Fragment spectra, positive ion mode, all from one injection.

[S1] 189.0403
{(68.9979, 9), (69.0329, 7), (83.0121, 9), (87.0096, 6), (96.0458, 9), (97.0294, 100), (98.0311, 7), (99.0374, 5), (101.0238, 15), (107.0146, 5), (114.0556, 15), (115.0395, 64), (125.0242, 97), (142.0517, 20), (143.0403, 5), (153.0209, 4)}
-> Assigned ions: 125.0242 C6H5O3+, 115.0395 C5H7O3+, 97.0294 C5H5O2+. Composition C7H9O6+; not identified further. Confidence 1.00. Elutes at 0.4 min.

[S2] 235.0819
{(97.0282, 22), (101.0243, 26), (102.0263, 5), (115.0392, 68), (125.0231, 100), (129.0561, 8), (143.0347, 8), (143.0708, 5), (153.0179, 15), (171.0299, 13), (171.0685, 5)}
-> Assigned ions: 125.0231 C6H5O3+, 115.0392 C5H7O3+. Likely formula C9H14O7 ([M+H]+, ion C9H15O7+). Confidence 0.99. Elutes at 1.7 min.

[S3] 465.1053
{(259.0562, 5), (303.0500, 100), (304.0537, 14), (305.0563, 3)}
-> Composition C21H21O12+; not identified further. Confidence 1.00. Elutes at 2.0 min.

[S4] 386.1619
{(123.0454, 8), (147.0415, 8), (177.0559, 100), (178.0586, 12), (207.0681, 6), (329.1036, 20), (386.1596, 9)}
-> Fragment formulas: 329.1036 C18H17O6+, 177.0559 C10H9O3+, 123.0454 C7H7O2+. Composition C21H24NO6+; not identified further. Confidence 0.97. Elutes at 3.0 min.

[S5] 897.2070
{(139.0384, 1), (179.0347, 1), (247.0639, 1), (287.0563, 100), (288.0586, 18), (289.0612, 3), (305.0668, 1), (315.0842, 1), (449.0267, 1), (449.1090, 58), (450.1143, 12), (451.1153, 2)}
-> Peaks explained: 449.1090 C21H21O11+, 287.0563 C15H11O6+. Composition C42H41O22+; not identified further. Confidence 0.94. Elutes at 3.1 min.

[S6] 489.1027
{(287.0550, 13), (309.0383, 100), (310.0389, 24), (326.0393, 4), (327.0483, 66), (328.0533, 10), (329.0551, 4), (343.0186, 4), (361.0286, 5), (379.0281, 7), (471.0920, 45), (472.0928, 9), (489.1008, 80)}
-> Fragments: 471.0920 C21H20NaO11+, 379.0281 C14H12NaO11+, 327.0483 C15H12NaO7+, 309.0383 C15H10NaO6+. Likely formula C21H22O12 ([M+Na]+, ion C21H22NaO12+). Confidence 0.97. Elutes at 3.1 min.

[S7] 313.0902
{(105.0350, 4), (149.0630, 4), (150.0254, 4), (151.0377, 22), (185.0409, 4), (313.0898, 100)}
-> Likely formula C12H18O8 ([M+Na]+, ion C12H18NaO8+). Confidence 0.92. Elutes at 0.7 min.
Chance of each structure for C12H18O8 [M+Na]+: 2,5-dimethyl-4-hydroxy-3(2H)-furanone beta-glucopyranoside, CC1=C(OC2OC(CO)C(O)C(O)C2O)C(=O)C(C)O1 35%; CC1=C(OC2OC(CO)C(O)C(O)C2O)OC(C)C1=O 16%; CC1=C(OC2OC(CO)C(O)C(O)C2O)C(=O)OC1C 15%; not listed 34%

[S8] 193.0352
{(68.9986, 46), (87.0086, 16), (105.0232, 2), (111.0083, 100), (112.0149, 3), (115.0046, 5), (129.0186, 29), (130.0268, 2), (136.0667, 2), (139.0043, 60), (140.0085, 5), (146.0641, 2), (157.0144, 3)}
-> Composition C6H9O7+; not identified further. This ion alone may not settle the call. Confidence 0.98. Elutes at 0.3 min.

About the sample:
Source given for the study: food metagenome
Instrument: maXis
Study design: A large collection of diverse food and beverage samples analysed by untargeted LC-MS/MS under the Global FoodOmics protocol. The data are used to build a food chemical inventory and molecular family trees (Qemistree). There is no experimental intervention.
This injection: material: strawberry guava; method: dilution 1x
Study: GFOP - subsets - Qemistree
Keywords: food, global foodomics
